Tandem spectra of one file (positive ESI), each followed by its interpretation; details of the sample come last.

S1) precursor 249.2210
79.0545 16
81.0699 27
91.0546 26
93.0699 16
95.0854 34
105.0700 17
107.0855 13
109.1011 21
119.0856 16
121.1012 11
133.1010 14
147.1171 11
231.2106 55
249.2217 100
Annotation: Composition C17H29O+; not identified further. RT 886 s.
Peak assignments: 249.2217 = C17H29O+ (precursor); 231.2106 = C17H27+; 147.1171 = C11H15+; 133.1010 = C10H13+; 121.1012 = C9H13+; 119.0856 = C9H11+; 109.1011 = C8H13+; 107.0855 = C8H11+; 105.0700 = C8H9+; 95.0854 = C7H11+; 93.0699 = C7H9+; 91.0546 = C7H7+; 81.0699 = C6H9+; 79.0545 = C6H7+

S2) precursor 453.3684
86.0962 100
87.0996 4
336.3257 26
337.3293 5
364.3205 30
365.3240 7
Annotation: Likely formula C26H48N2O4 ([M+H]+, ion C26H49N2O4+). Likely class: Carboxylic acids and derivatives. RT 937 s.
Peak assignments: 364.3205 = C23H42NO2+; 336.3257 = C22H42NO+; 86.0962 = C5H12N+

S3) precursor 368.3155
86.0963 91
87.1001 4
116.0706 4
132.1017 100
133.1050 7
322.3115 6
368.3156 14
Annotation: [M+H]+ of FA 16:1 amide of leucine, C22H41NO3. RT 938 s.
Peak assignments: 368.3156 = C22H42NO3+ (precursor); 322.3115 = C21H40NO+; 132.1017 = C6H14NO2+; 116.0706 = C5H10NO2+; 86.0963 = C5H12N+

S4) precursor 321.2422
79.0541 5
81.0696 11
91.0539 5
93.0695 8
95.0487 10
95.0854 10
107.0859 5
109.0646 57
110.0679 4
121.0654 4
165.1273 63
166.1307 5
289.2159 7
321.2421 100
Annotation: Composition C20H33O3+; not identified further. RT 999 s.
Peak assignments: 321.2421 = C20H33O3+ (precursor); 289.2159 = C19H29O2+; 165.1273 = C11H17O+; 121.0654 = C8H9O+; 109.0646 = C7H9O+; 107.0859 = C8H11+; 95.0854 = C7H11+; 95.0487 = C6H7O+; 93.0695 = C7H9+; 91.0539 = C7H7+; 81.0696 = C6H9+; 79.0541 = C6H7+
Possible structures for C20H32O3 [M+H]+ (probability): methyl (E)-9-(3-methyl-5-pentylfuran-2-yl)non-8-enoate, CCCCCc1cc(C)c(C=CCCCCCCC(=O)OC)o1, p=0.48; 6-Oxocativic acid, CC1=CC(=O)C2C(C)(C)CCCC2(C)C1CCC(C)CC(=O)O, p=0.06; not listed, p=0.46

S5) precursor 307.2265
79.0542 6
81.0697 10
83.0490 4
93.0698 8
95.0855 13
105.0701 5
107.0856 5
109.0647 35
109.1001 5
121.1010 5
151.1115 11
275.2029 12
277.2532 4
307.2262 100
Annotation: Composition C19H31O3+; not identified further. RT 963 s.
Peak assignments: 307.2262 = C19H31O3+ (precursor); 151.1115 = C10H15O+; 121.1010 = C9H13+; 109.1001 = C8H13+; 109.0647 = C7H9O+; 107.0856 = C8H11+; 105.0701 = C8H9+; 95.0855 = C7H11+; 93.0698 = C7H9+; 83.0490 = C5H7O+; 81.0697 = C6H9+; 79.0542 = C6H7+

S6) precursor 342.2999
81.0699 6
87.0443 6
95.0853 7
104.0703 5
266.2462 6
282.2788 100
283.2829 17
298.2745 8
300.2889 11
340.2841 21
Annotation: Likely formula C20H39NO3 ([M+H]+, ion C20H40NO3+). RT 968 s.
Peak assignments: 300.2889 = C18H38NO2+; 298.2745 = C18H36NO2+; 282.2788 = C18H36NO+; 104.0703 = C4H10NO2+; 95.0853 = C7H11+; 87.0443 = C4H7O2+; 81.0699 = C6H9+

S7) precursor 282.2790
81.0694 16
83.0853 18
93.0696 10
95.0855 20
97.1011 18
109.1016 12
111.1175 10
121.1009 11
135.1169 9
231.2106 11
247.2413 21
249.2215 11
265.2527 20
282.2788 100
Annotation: C18H35NO, [M+H]+: FA 18:1 amide or an isomer (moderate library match). Double-bond position and branching are not determined. RT 951 s.
Peak assignments: 282.2788 = C18H36NO+ (precursor); 265.2527 = C18H33O+; 247.2413 = C18H31+; 135.1169 = C10H15+; 121.1009 = C9H13+; 111.1175 = C8H15+; 109.1016 = C8H13+; 97.1011 = C7H13+; 95.0855 = C7H11+; 93.0696 = C7H9+; 83.0853 = C6H11+; 81.0694 = C6H9+

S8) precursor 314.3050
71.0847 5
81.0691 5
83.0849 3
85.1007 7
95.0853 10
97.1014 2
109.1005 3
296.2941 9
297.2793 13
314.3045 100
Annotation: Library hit: Heptadecanoyl Ethanolamide; C19H39NO2; [M+H]+; OCCNC(=O)CCCCCCCCCCCCCCCC. In shorthand, NAE 17:0. The spectrum does not place double bonds or branches. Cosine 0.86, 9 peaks. RT 926 s.
Peak assignments: 314.3045 = C19H40NO2+ (precursor); 297.2793 = C19H37O2+; 296.2941 = C19H38NO+; 109.1005 = C8H13+; 97.1014 = C7H13+; 95.0853 = C7H11+; 85.1007 = C6H13+; 83.0849 = C6H11+; 81.0691 = C6H9+; 71.0847 = C5H11+

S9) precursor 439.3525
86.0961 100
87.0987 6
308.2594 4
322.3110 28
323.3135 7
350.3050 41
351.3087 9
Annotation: Likely formula C25H46N2O4 ([M+H]+, ion C25H47N2O4+). Likely class: Carboxylic acids and derivatives. RT 895 s.
Peak assignments: 350.3050 = C22H40NO2+; 322.3110 = C21H40NO+; 308.2594 = C19H34NO2+; 86.0961 = C5H12N+

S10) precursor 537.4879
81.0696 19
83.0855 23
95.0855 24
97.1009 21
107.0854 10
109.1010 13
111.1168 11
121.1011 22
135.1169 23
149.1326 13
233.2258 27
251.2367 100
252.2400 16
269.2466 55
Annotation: Composition C34H65O4+; not identified further. RT 982 s.
Peak assignments: 269.2466 = C17H33O2+; 251.2367 = C17H31O+; 233.2258 = C17H29+; 149.1326 = C11H17+; 135.1169 = C10H15+; 121.1011 = C9H13+; 111.1168 = C8H15+; 109.1010 = C8H13+; 107.0854 = C8H11+; 97.1009 = C7H13+; 95.0855 = C7H11+; 83.0855 = C6H11+; 81.0696 = C6H9+

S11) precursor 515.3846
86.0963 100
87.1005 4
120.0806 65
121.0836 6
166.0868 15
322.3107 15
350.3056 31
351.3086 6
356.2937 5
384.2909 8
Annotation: Likely formula C31H50N2O4 ([M+H]+, ion C31H51N2O4+). Likely class: Carboxylic acids and derivatives. RT 975 s.
Peak assignments: 384.2909 = C25H38NO2+; 356.2937 = C24H38NO+; 350.3056 = C22H40NO2+; 322.3107 = C21H40NO+; 166.0868 = C9H12NO2+; 120.0806 = C8H10N+; 86.0963 = C5H12N+
Possible structures for C31H50N2O4 [M+H]+ (probability): CCCCCCC=CCCCCCCCC(=O)NC(C(=O)NC(Cc1ccccc1)C(=O)O)C(C)CC (in silico), p=0.10; CCCCCCC=CCCCCCCCC(=O)NC(Cc1ccccc1)C(=O)NC(C(=O)O)C(C)CC (in silico), p=0.05; CCCCCCC=CCCCCCCCC(=O)NC(CC(C)C)C(=O)NC(Cc1ccccc1)C(=O)O (in silico), p=0.05; not listed, p=0.80

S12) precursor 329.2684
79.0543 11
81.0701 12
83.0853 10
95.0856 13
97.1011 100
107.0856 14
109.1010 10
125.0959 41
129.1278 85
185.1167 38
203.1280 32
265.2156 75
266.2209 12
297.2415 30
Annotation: Likely formula C19H36O4 ([M+H]+, ion C19H37O4+). RT 887 s.
Peak assignments: 297.2415 = C18H33O3+; 265.2156 = C17H29O2+; 203.1280 = C10H19O4+; 185.1167 = C10H17O3+; 129.1278 = C8H17O+; 125.0959 = C8H13O+; 109.1010 = C8H13+; 107.0856 = C8H11+; 97.1011 = C7H13+; 95.0856 = C7H11+; 83.0853 = C6H11+; 81.0701 = C6H9+; 79.0543 = C6H7+
Possible structures for C19H36O4 [M+H]+ (probability): CCCCCCC(CC(=O)CCCCCCCC(=O)OC)OC (in silico), p=0.15; not listed, p=0.85

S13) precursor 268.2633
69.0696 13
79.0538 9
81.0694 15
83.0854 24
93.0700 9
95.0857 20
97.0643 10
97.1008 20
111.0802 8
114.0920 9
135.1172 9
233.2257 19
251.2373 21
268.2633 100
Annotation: Composition C17H34NO+; not identified further. Likely class: Fatty Acyls. RT 900 s.
Peak assignments: 268.2633 = C17H34NO+ (precursor); 251.2373 = C17H31O+; 233.2257 = C17H29+; 135.1172 = C10H15+; 114.0920 = C6H12NO+; 111.0802 = C7H11O+; 97.1008 = C7H13+; 97.0643 = C6H9O+; 95.0857 = C7H11+; 93.0700 = C7H9+; 83.0854 = C6H11+; 81.0694 = C6H9+; 79.0538 = C6H7+; 69.0696 = C5H9+

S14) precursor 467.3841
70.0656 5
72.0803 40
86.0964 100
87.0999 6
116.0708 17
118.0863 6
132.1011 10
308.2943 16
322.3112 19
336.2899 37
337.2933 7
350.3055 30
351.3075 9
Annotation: Likely formula C27H50N2O4 ([M+H]+, ion C27H51N2O4+). Likely class: Carboxylic acids and derivatives. RT 939 s.
Peak assignments: 350.3055 = C22H40NO2+; 336.2899 = C21H38NO2+; 322.3112 = C21H40NO+; 308.2943 = C20H38NO+; 132.1011 = C6H14NO2+; 118.0863 = C5H12NO2+; 116.0708 = C5H10NO2+; 86.0964 = C5H12N+; 72.0803 = C4H10N+; 70.0656 = C4H8N+

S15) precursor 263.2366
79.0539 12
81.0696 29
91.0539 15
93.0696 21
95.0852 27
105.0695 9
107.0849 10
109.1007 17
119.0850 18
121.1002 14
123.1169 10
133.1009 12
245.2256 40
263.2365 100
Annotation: Composition C18H31O+; not identified further. Likely class: Fatty Acyls. Possibly formed in the source. RT 923 s.
Peak assignments: 263.2365 = C18H31O+ (precursor); 245.2256 = C18H29+; 133.1009 = C10H13+; 123.1169 = C9H15+; 121.1002 = C9H13+; 119.0850 = C9H11+; 109.1007 = C8H13+; 107.0849 = C8H11+; 105.0695 = C8H9+; 95.0852 = C7H11+; 93.0696 = C7H9+; 91.0539 = C7H7+; 81.0696 = C6H9+; 79.0539 = C6H7+

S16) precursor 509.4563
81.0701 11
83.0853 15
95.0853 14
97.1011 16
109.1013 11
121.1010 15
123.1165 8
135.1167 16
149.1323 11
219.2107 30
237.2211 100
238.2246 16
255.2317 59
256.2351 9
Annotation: Composition C32H61O4+; not identified further. RT 936 s.
Peak assignments: 255.2317 = C16H31O2+; 237.2211 = C16H29O+; 219.2107 = C16H27+; 149.1323 = C11H17+; 135.1167 = C10H15+; 123.1165 = C9H15+; 121.1010 = C9H13+; 109.1013 = C8H13+; 97.1011 = C7H13+; 95.0853 = C7H11+; 83.0853 = C6H11+; 81.0701 = C6H9+

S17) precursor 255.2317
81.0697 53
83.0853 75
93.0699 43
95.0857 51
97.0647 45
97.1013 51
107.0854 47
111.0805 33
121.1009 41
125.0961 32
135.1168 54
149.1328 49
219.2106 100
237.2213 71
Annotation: Composition C16H31O2+; not identified further. RT 937 s.
Peak assignments: 237.2213 = C16H29O+; 219.2106 = C16H27+; 135.1168 = C10H15+; 125.0961 = C8H13O+; 121.1009 = C9H13+; 111.0805 = C7H11O+; 107.0854 = C8H11+; 97.1013 = C7H13+; 97.0647 = C6H9O+; 95.0857 = C7H11+; 93.0699 = C7H9+; 83.0853 = C6H11+; 81.0697 = C6H9+

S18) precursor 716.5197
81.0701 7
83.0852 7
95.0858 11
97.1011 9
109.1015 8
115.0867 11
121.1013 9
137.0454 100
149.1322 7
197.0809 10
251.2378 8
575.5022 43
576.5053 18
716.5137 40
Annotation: Level 3: PE 34:2 | C39H74NO8P | [M+H]+. RT 1009 s.
Peak assignments: 716.5137 = C39H75NO8P+ (precursor); 575.5022 = C37H67O4+; 251.2378 = C17H31O+; 197.0809 = C10H13O4+; 149.1322 = C11H17+; 121.1013 = C9H13+; 109.1015 = C8H13+; 97.1011 = C7H13+; 95.0858 = C7H11+; 83.0852 = C6H11+; 81.0701 = C6H9+

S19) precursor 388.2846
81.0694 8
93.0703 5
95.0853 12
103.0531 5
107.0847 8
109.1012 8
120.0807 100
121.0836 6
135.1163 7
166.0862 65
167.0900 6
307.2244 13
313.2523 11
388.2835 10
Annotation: Likely formula C24H37NO3 ([M+H]+, ion C24H38NO3+). Likely class: Carboxylic acids and derivatives. RT 903 s.
Peak assignments: 388.2835 = C24H38NO3+ (precursor); 313.2523 = C22H33O+; 166.0862 = C9H12NO2+; 135.1163 = C10H15+; 120.0807 = C8H10N+; 109.1012 = C8H13+; 107.0847 = C8H11+; 95.0853 = C7H11+; 93.0703 = C7H9+; 81.0694 = C6H9+

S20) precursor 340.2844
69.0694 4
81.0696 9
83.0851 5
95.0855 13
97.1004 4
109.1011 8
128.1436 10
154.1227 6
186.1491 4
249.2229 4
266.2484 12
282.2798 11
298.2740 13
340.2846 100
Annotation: Tentative composition C20H38NO3+. RT 963 s.
Peak assignments: 340.2846 = C20H38NO3+ (precursor); 298.2740 = C18H36NO2+; 282.2798 = C18H36NO+; 266.2484 = C17H32NO+; 186.1491 = C10H20NO2+; 154.1227 = C9H16NO+; 128.1436 = C8H18N+; 109.1011 = C8H13+; 97.1004 = C7H13+; 95.0855 = C7H11+; 83.0851 = C6H11+; 81.0696 = C6H9+; 69.0694 = C5H9+

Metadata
Organism: Pseudoalteromonas
MS platform: impact II
Extract: fresh (wet) material
Material: bacterial culture from coral isolate
Tags: microbeMAAST, Burkholderia, Virbrio
